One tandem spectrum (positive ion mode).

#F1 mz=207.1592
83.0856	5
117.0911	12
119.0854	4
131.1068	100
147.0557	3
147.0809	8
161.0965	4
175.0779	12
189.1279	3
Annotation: C10H23O4+; most likely C10H22O4 as [M+H]+. No structure assigned. Likely class: Organooxygen compounds. Retention 4.7 min.

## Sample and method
Mass spectrometer: Q Exactive
Preparation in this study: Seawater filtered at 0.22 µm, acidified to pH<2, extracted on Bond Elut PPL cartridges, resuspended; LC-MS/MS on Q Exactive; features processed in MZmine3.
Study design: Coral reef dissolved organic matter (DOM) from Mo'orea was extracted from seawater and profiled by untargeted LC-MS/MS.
Run details: method: Q Exactive LC-MS/MS, PPL extract; run type: standard
Title: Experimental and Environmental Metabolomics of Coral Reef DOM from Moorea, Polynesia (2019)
